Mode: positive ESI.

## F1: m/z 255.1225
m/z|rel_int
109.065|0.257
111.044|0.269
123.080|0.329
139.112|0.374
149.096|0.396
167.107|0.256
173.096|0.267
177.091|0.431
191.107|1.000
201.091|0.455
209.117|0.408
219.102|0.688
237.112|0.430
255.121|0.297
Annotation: Likely formula C13H18O5 ([M+H]+, ion C13H19O5+). Confidence 0.92. Retention 279 s.
Fragment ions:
  255.121 = precursor
  237.112 = C13H17O4+
  219.102 = C13H15O3+
  209.117 = C12H17O3+
  201.091 = C13H13O2+
  191.107 = C12H15O2+
  177.091 = C11H13O2+
  173.096 = C12H13O+
  167.107 = C10H15O2+
  149.096 = C10H13O+
  139.112 = C9H15O+
  123.080 = C8H11O+
  111.044 = C6H7O2+
  109.065 = C7H9O+

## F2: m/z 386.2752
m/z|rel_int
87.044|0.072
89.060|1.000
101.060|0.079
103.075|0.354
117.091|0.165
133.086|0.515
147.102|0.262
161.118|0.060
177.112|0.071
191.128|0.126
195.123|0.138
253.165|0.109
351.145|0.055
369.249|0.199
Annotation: Likely formula C17H36O8 ([M+NH4]+, ion C17H40NO8+). Class: Organooxygen compounds. Confidence 0.94. Retention 282 s.
Fragment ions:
  369.249 = C17H37O8+
  253.165 = C11H25O6+
  195.123 = C8H19O5+
  191.128 = C9H19O4+
  177.112 = C8H17O4+
  161.118 = C8H17O3+
  147.102 = C7H15O3+
  133.086 = C6H13O3+
  117.091 = C6H13O2+
  103.075 = C5H11O2+
  101.060 = C5H9O2+
  89.060 = C4H9O2+
  87.044 = C4H7O2+

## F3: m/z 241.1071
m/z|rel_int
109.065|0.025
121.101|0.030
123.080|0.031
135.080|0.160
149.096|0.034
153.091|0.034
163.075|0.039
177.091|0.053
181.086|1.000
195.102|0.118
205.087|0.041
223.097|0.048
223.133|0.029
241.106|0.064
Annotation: Likely formula C12H16O5 ([M+H]+, ion C12H17O5+). Confidence 0.93. Retention 286 s.
Fragment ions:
  241.106 = precursor
  223.097 = C12H15O4+
  205.087 = C12H13O3+
  195.102 = C11H15O3+
  181.086 = C10H13O3+
  177.091 = C11H13O2+
  135.080 = C9H11O+

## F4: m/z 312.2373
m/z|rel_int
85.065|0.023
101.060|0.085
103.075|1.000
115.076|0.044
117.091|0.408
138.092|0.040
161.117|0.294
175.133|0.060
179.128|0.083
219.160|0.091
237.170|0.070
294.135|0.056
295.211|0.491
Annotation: Likely formula C14H30O6 ([M+NH4]+, ion C14H34NO6+). Class: Organooxygen compounds. Confidence 0.99. Retention 288 s.
Fragment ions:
  295.211 = C14H31O6+
  237.170 = C11H25O5+
  219.160 = C11H23O4+
  179.128 = C8H19O4+
  161.117 = C8H17O3+
  117.091 = C6H13O2+
  115.076 = C6H11O2+
  103.075 = C5H11O2+
  101.060 = C5H9O2+
Structure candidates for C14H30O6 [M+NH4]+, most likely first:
  OCCCOCCCOCCCOCCOCCCO (in silico): 0.10
  OCCCOCCCOCCCOCCCOCCO (in silico): 0.03
  something else: 0.87

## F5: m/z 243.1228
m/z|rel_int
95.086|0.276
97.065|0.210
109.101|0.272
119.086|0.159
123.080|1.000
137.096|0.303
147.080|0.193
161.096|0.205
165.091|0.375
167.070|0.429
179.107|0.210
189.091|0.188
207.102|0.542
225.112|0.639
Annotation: Likely formula C12H18O5 ([M+H]+, ion C12H19O5+). Confidence 0.75. Retention 293 s.
Fragment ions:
  225.112 = C12H17O4+
  207.102 = C12H15O3+
  189.091 = C12H13O2+
  179.107 = C11H15O2+
  167.070 = C9H11O3+
  165.091 = C10H13O2+
  161.096 = C11H13O+
  147.080 = C10H11O+
  137.096 = C9H13O+
  123.080 = C8H11O+
  119.086 = C9H11+
  109.101 = C8H13+
  97.065 = C6H9O+
  95.086 = C7H11+

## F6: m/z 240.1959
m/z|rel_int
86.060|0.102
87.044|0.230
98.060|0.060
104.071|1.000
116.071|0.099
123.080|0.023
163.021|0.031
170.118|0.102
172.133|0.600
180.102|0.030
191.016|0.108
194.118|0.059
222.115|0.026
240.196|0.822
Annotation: Likely formula C14H25NO2 ([M+H]+, ion C14H26NO2+). Confidence 0.91. Retention 296 s.
Fragment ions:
  240.196 = precursor
  172.133 = C9H18NO2+
  170.118 = C9H16NO2+
  116.071 = C5H10NO2+
  104.071 = C4H10NO2+
  98.060 = C5H8NO+
  87.044 = C4H7O2+
  86.060 = C4H8NO+
Structure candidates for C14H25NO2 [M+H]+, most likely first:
  CC(C)=CCN(CC=C(C)C)CCCC(=O)O (in silico): 0.11
  something else: 0.89

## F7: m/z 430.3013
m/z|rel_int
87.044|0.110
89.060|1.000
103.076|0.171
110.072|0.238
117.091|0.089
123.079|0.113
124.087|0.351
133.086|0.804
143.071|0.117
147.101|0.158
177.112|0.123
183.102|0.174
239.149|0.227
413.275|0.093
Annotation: Likely formula C19H40O9 ([M+NH4]+, ion C19H44NO9+). Class: Organooxygen compounds. Confidence 0.90. Retention 299 s.
Fragment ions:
  413.275 = C19H41O9+
  239.149 = C10H23O6+
  183.102 = C10H15O3+
  177.112 = C8H17O4+
  147.101 = C7H15O3+
  143.071 = C7H11O3+
  133.086 = C6H13O3+
  117.091 = C6H13O2+
  103.076 = C5H11O2+
  89.060 = C4H9O2+
  87.044 = C4H7O2+

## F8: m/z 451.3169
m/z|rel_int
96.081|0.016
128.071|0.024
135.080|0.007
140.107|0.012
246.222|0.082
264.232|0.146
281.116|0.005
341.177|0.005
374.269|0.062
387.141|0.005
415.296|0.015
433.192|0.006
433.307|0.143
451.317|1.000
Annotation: Composition C25H43N2O5+; not identified further. Confidence 0.98. Retention 307 s.
Fragment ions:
  451.317 = precursor
  433.307 = C25H41N2O4+
  415.296 = C25H39N2O3+
  374.269 = C23H36NO3+
  264.232 = C17H30NO+
  246.222 = C17H28N+
  140.107 = C8H14NO+
  135.080 = C9H11O+
  128.071 = C6H10NO2+
  96.081 = C6H10N+

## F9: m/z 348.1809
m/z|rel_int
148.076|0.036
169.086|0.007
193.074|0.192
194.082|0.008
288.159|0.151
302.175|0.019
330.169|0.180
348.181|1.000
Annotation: Likely formula C19H25NO5 ([M+H]+, ion C19H26NO5+). Confidence 0.77. Retention 308 s.
Fragment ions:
  348.181 = precursor
  330.169 = C19H24NO4+
  302.175 = C18H24NO3+
  288.159 = C17H22NO3+
  194.082 = C10H12NO3+
  193.074 = C10H11NO3+•
  148.076 = C9H10NO+

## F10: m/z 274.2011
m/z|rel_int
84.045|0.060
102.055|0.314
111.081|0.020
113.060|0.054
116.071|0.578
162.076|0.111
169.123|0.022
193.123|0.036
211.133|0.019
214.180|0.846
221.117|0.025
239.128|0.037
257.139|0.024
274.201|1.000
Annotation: Likely formula C14H27NO4 ([M+H]+, ion C14H28NO4+). Class: Carboxylic acids and derivatives. Confidence 0.98. Retention 309 s.
Fragment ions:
  274.201 = precursor
  214.180 = C12H24NO2+
  193.123 = C12H17O2+
  162.076 = C6H12NO4+
  116.071 = C5H10NO2+
  113.060 = C6H9O2+
  102.055 = C4H8NO2+
  84.045 = C4H6NO+
Structure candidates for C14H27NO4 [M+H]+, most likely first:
  3-[2-carboxyethyl(octyl)amino]propanoic acid, CCCCCCCCN(CCC(=O)O)CCC(=O)O: 0.36
  3-[2-carboxyethyl(2-ethylhexyl)amino]propanoic acid, CCCCC(CC)CN(CCC(=O)O)CCC(=O)O: 0.18
  something else: 0.46

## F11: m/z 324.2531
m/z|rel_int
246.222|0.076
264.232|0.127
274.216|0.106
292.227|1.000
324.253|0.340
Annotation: Likely formula C19H33NO3 ([M+H]+, ion C19H34NO3+). Confidence 0.74. Retention 311 s.
Fragment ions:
  324.253 = precursor
  292.227 = C18H30NO2+
  274.216 = C18H28NO+
  264.232 = C17H30NO+
  246.222 = C17H28N+

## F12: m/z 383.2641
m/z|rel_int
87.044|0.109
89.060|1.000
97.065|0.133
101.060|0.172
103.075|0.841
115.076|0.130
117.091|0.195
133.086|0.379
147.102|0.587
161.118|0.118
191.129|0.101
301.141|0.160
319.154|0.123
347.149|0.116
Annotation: Likely formula C18H38O8 ([M+H]+, ion C18H39O8+). Class: Organooxygen compounds. Confidence 0.91. Retention 313 s.
Fragment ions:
  191.129 = C9H19O4+
  161.118 = C8H17O3+
  147.102 = C7H15O3+
  133.086 = C6H13O3+
  117.091 = C6H13O2+
  115.076 = C6H11O2+
  103.075 = C5H11O2+
  101.060 = C5H9O2+
  97.065 = C6H9O+
  89.060 = C4H9O2+
  87.044 = C4H7O2+

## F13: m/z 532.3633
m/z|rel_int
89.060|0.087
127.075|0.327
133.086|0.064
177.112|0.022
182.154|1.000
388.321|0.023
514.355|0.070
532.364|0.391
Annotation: Tentative composition C31H50NO6+. Confidence 0.81. Retention 317 s.
Fragment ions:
  532.364 = precursor
  514.355 = C31H48NO5+
  182.154 = C11H20NO+
  127.075 = C7H11O2+

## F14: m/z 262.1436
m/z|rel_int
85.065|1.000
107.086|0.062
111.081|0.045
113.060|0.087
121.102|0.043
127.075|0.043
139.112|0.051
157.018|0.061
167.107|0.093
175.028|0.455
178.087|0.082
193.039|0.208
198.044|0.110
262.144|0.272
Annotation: Composition C15H20NO3+; not identified further. Confidence 0.99. Retention 318 s.
Fragment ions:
  262.144 = precursor
  178.087 = C10H12NO2+
  167.107 = C10H15O2+
  139.112 = C9H15O+
  127.075 = C7H11O2+
  121.102 = C9H13+
  113.060 = C6H9O2+
  111.081 = C7H11O+
  107.086 = C8H11+
  85.065 = C5H9O+

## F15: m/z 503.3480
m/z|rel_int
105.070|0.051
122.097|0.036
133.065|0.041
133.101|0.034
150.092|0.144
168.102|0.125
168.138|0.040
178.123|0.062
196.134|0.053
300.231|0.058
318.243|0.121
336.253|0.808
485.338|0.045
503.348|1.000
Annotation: Composition C29H47N2O5+; not identified further. Confidence 0.97. Retention 321 s.
Fragment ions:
  503.348 = precursor
  485.338 = C29H45N2O4+
  336.253 = C20H34NO3+
  318.243 = C20H32NO2+
  196.134 = C11H18NO2+
  178.123 = C11H16NO+
  168.138 = C10H18NO+
  168.102 = C9H14NO2+
  150.092 = C9H12NO+
  133.101 = C10H13+
  133.065 = C9H9O+
  122.097 = C8H12N+
  105.070 = C8H9+

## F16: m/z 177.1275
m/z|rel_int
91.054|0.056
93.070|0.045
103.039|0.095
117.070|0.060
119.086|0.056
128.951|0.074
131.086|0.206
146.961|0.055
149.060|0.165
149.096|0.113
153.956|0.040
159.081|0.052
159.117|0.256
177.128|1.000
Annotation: Composition C12H17O+; not identified further. Confidence 1.00. Retention 321 s.
Fragment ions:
  177.128 = precursor
  159.117 = C12H15+
  149.096 = C10H13O+
  131.086 = C10H11+
  119.086 = C9H11+
  117.070 = C9H9+
  93.070 = C7H9+
  91.054 = C7H7+

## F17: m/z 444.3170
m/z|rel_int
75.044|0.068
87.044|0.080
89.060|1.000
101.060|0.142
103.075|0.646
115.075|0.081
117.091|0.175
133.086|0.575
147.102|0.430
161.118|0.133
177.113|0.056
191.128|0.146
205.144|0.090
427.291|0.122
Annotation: Likely formula C20H42O9 ([M+NH4]+, ion C20H46NO9+). Class: Organooxygen compounds. Confidence 0.93. Retention 325 s.
Fragment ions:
  427.291 = C20H43O9+
  205.144 = C10H21O4+
  191.128 = C9H19O4+
  177.113 = C8H17O4+
  161.118 = C8H17O3+
  147.102 = C7H15O3+
  133.086 = C6H13O3+
  117.091 = C6H13O2+
  115.075 = C6H11O2+
  103.075 = C5H11O2+
  101.060 = C5H9O2+
  89.060 = C4H9O2+
  87.044 = C4H7O2+
  75.044 = C3H7O2+

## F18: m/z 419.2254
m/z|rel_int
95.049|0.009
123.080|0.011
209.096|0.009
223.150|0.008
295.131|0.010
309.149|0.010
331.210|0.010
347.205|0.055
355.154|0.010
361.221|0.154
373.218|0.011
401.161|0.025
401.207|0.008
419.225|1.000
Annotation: Likely formula C18H36O9 ([M+Na]+, ion C18H36NaO9+). Confidence 0.93. Retention 326 s.
Fragment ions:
  419.225 = precursor
  361.221 = C16H34NaO7+
  347.205 = C15H32NaO7+
  331.210 = C15H32NaO6+
  209.096 = C15H13O+
  123.080 = C8H11O+
  95.049 = C6H7O+
Structure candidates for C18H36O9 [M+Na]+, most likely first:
  CCCCOCCOCCOCCOCCOCCOCCOCC(=O)O: 0.40
  something else: 0.60

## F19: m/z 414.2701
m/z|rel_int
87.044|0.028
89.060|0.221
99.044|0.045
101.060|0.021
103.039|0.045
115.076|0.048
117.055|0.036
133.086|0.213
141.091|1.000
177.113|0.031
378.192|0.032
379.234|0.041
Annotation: Likely formula C18H36O9 ([M+NH4]+, ion C18H40NO9+). Confidence 0.95. Retention 330 s.
Fragment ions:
  379.234 = C18H35O8+
  141.091 = C8H13O2+
  133.086 = C6H13O3+
  115.076 = C6H11O2+
  103.039 = C4H7O3+
  99.044 = C5H7O2+
  89.060 = C4H9O2+

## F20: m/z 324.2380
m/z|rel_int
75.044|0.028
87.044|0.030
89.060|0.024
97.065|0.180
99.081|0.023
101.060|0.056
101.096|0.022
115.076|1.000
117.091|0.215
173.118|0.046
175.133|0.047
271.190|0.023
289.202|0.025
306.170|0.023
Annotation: Likely formula C15H30O6 ([M+NH4]+, ion C15H34NO6+). Confidence 0.99. Retention 330 s.
Fragment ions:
  175.133 = C9H19O3+
  173.118 = C9H17O3+
  117.091 = C6H13O2+
  115.076 = C6H11O2+
  101.060 = C5H9O2+
  97.065 = C6H9O+

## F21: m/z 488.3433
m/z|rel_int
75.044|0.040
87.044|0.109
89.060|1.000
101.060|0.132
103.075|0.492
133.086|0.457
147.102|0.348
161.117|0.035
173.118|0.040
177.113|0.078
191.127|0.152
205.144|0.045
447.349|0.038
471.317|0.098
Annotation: Likely formula C22H46O10 ([M+NH4]+, ion C22H50NO10+). Class: Organooxygen compounds. Confidence 0.96. Retention 332 s.
Fragment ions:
  471.317 = C22H47O10+
  205.144 = C10H21O4+
  191.127 = C9H19O4+
  177.113 = C8H17O4+
  147.102 = C7H15O3+
  133.086 = C6H13O3+
  103.075 = C5H11O2+
  101.060 = C5H9O2+
  89.060 = C4H9O2+
  87.044 = C4H7O2+
  75.044 = C3H7O2+
Structure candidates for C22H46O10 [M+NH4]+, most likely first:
  CCCOCCOCCOCCOCCOCCOCCOCCOCCOCCOC: 0.28
  COCCOCCOCCOCCOCCOCCOCCOCCOCCOC(C)C: 0.11
  something else: 0.61

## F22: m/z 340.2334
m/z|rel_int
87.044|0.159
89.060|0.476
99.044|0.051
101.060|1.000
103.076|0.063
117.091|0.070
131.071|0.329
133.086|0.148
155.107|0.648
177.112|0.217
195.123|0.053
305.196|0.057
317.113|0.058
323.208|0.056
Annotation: Likely formula C15H30O7 ([M+NH4]+, ion C15H34NO7+). Confidence 0.94. Retention 332 s.
Fragment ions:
  323.208 = C15H31O7+
  305.196 = C15H29O6+
  195.123 = C8H19O5+
  177.112 = C8H17O4+
  155.107 = C9H15O2+
  133.086 = C6H13O3+
  131.071 = C6H11O3+
  117.091 = C6H13O2+
  103.076 = C5H11O2+
  101.060 = C5H9O2+
  99.044 = C5H7O2+
  89.060 = C4H9O2+
  87.044 = C4H7O2+

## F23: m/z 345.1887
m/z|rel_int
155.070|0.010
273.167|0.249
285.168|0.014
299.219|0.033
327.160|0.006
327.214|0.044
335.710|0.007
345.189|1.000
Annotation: Likely formula C15H30O7 ([M+Na]+, ion C15H30NaO7+). Confidence 0.96. Retention 337 s.
Fragment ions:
  345.189 = precursor
  285.168 = C13H26NaO5+
  273.167 = C12H26NaO5+
  155.070 = C8H11O3+
Structure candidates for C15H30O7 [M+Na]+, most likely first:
  CCCCOCCOCCOCCOCCOCCC(=O)O: 0.46
  CC(O)COC(C)COC(C)COC(C)COCCC(=O)O: 0.04
  something else: 0.50

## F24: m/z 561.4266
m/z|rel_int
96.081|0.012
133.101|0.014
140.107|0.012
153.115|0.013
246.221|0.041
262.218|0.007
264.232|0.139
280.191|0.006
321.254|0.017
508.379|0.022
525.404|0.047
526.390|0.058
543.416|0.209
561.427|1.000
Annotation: Composition C33H57N2O5+; not identified further. Confidence 1.00. Retention 339 s.
Fragment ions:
  561.427 = precursor
  543.416 = C33H55N2O4+
  526.390 = C33H52NO4+
  508.379 = C33H50NO3+
  321.254 = C19H33N2O2+
  264.232 = C17H30NO+
  246.221 = C17H28N+
  140.107 = C8H14NO+
  133.101 = C10H13+
  96.081 = C6H10N+

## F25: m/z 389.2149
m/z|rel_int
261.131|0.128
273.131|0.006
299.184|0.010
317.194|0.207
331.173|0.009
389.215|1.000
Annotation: Composition C17H34NaO8+; not identified further. Confidence 0.96. Retention 343 s.
Fragment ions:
  389.215 = precursor
  331.173 = C14H28NaO7+
  317.194 = C14H30NaO6+
  299.184 = C14H28NaO5+
  261.131 = C10H22NaO6+

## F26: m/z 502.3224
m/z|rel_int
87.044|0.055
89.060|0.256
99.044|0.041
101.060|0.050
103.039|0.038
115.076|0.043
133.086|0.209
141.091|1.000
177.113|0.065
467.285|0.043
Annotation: Likely formula C22H44O11 ([M+NH4]+, ion C22H48NO11+). Confidence 0.98. Retention 349 s.
Fragment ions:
  467.285 = C22H43O10+
  177.113 = C8H17O4+
  141.091 = C8H13O2+
  133.086 = C6H13O3+
  115.076 = C6H11O2+
  101.060 = C5H9O2+
  99.044 = C5H7O2+
  89.060 = C4H9O2+
  87.044 = C4H7O2+

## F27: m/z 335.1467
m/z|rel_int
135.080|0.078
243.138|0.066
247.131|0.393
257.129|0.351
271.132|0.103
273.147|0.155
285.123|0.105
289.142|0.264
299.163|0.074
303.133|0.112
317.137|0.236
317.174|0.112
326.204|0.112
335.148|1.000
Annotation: Likely formula C16H24O6 ([M+Na]+, ion C16H24NaO6+). Confidence 0.94. Retention 351 s.
Fragment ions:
  335.148 = precursor
  317.137 = C16H22NaO5+
  289.142 = C15H22NaO4+
  273.147 = C15H22NaO3+
  247.131 = C13H20NaO3+
  243.138 = C16H19O2+
  135.080 = C9H11O+

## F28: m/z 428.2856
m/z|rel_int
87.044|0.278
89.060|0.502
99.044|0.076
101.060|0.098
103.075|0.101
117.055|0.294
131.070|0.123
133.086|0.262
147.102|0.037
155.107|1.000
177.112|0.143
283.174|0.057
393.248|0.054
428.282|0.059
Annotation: Likely formula C19H38O9 ([M+NH4]+, ion C19H42NO9+). Confidence 0.93. Retention 353 s.
Fragment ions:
  428.282 = precursor
  393.248 = C19H37O8+
  177.112 = C8H17O4+
  155.107 = C9H15O2+
  133.086 = C6H13O3+
  131.070 = C6H11O3+
  117.055 = C5H9O3+
  103.075 = C5H11O2+
  101.060 = C5H9O2+
  99.044 = C5H7O2+
  89.060 = C4H9O2+
  87.044 = C4H7O2+

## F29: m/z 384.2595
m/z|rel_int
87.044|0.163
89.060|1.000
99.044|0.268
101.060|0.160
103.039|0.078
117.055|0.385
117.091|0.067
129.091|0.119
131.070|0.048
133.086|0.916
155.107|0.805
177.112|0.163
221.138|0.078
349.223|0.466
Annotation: Likely formula C17H34O8 ([M+NH4]+, ion C17H38NO8+). Confidence 0.99. Retention 353 s.
Fragment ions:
  349.223 = C17H33O7+
  221.138 = C10H21O5+
  177.112 = C8H17O4+
  155.107 = C9H15O2+
  133.086 = C6H13O3+
  131.070 = C6H11O3+
  129.091 = C7H13O2+
  117.091 = C6H13O2+
  117.055 = C5H9O3+
  103.039 = C4H7O3+
  101.060 = C5H9O2+
  99.044 = C5H7O2+
  89.060 = C4H9O2+
  87.044 = C4H7O2+

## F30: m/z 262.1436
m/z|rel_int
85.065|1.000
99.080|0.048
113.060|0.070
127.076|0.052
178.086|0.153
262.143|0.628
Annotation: Composition C15H20NO3+; not identified further. Confidence 0.99. Retention 356 s.
Fragment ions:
  262.143 = precursor
  178.086 = C10H12NO2+
  127.076 = C7H11O2+
  113.060 = C6H9O2+
  99.080 = C6H11O+
  85.065 = C5H9O+

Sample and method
Sample origin: Pseudo-nitzschia subpacifica
Mass spectrometer: Q-Exactive
Study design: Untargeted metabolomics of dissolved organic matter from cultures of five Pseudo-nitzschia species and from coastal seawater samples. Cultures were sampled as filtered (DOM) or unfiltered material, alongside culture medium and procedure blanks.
Extract: filtered (DOM)
Material: culture dissolved organic matter
Data set: Pseudonitzschia Metabolomes
Keywords: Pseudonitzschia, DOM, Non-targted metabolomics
